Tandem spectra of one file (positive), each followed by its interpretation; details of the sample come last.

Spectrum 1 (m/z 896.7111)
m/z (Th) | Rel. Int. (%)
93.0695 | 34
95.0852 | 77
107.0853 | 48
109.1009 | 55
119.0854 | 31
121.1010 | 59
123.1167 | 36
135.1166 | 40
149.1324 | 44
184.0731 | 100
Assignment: Lipid: PC 44:3 (C52H98NO8P, [M+H]+). Sum composition; the individual chains are not resolved. Elutes at 67.2 min.

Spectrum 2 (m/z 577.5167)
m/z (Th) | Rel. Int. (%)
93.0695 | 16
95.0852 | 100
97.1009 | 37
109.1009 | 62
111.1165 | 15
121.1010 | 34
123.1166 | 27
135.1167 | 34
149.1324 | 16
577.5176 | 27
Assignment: Fragments: 135.1167 C10H15+, 109.1009 C8H13+, 97.1009 C7H13+, 95.0852 C7H11+. Composition C37H69O4+; not identified further. Class: Glycerolipids. Estimated probability 1.00. Elutes at 67.7 min.

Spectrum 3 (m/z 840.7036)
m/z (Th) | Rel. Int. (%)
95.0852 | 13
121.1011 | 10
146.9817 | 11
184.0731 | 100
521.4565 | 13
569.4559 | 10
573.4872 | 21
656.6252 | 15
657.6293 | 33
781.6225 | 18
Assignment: Level 3: TG 50:6 | C53H90O6 | [M+NH4]+. Elutes at 67.8 min.

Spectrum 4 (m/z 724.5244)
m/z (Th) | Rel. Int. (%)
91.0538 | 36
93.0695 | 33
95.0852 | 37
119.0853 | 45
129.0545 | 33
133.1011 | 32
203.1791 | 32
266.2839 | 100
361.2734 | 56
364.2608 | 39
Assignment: Composition C41H75NO7P+; not identified further. Class: Glycerophospholipids. Estimated probability 1.00. Elutes at 67.9 min.

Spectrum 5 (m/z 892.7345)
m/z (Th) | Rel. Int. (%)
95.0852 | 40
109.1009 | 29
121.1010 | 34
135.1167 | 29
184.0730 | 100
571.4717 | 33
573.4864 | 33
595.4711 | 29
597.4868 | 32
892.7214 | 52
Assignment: triacylglycerol; TG 54:8; C57H94O6; [M+NH4]+. Elutes at 68.1 min.

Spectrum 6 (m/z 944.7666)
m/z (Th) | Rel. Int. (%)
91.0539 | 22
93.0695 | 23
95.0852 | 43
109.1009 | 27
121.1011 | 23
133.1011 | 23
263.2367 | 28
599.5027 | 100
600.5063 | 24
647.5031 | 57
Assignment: [M+NH4]+ of TG 58:10, C61H98O6 (rule-based lipid annotation). Elutes at 68.7 min.

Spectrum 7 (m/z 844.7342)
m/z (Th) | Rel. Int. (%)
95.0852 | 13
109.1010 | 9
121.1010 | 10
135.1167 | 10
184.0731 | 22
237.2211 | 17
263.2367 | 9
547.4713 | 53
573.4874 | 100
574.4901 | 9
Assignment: [M+NH4]+ of TG 50:4, C53H94O6 (rule-based lipid annotation). Elutes at 68.8 min.

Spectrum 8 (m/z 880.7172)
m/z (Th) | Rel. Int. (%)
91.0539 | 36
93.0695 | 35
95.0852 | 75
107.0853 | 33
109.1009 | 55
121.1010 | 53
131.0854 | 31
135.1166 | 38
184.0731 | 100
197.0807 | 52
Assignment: [M+H]+ of PC O-44:4, C52H98NO7P (rule-based lipid annotation). Elutes at 68.8 min.

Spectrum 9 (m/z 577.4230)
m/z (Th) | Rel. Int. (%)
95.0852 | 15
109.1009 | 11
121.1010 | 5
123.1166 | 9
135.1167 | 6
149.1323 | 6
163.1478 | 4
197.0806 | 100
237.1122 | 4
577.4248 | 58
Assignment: Composition C38H57O4+; not identified further. Class: Prenol lipids. Estimated probability 0.96. Elutes at 69.3 min.

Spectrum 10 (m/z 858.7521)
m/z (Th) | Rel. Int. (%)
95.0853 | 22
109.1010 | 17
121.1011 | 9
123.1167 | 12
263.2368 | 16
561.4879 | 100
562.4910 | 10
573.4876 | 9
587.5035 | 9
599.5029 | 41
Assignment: Lipid: TG 51:4 (C54H96O6, [M+NH4]+). Elutes at 69.5 min.

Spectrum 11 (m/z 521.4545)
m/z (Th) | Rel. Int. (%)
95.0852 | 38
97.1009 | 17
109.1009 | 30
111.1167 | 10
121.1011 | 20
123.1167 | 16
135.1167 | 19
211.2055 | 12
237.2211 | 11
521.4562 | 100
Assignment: Fragment formulas: 135.1167 C10H15+, 123.1167 C9H15+, 121.1011 C9H13+, 109.1009 C8H13+, 97.1009 C7H13+, 95.0852 C7H11+. Ion C33H61O4+, likely [M+H-H2O]+ of C33H62O5; structure open. Class: Glycerolipids. Estimated probability 0.95. Elutes at 69.6 min.

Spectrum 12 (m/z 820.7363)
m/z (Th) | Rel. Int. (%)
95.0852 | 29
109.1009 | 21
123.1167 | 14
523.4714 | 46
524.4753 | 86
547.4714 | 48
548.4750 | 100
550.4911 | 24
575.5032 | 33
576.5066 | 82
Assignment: Lipid: TG 48:2 (C51H94O6, [M+NH4]+). Elutes at 69.7 min.

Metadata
Organism: Papio anubis
Instrument: LTQ Orbitrap Velos (Thermo Scientific)
Run details: material: fetal cardiac tissue
Study: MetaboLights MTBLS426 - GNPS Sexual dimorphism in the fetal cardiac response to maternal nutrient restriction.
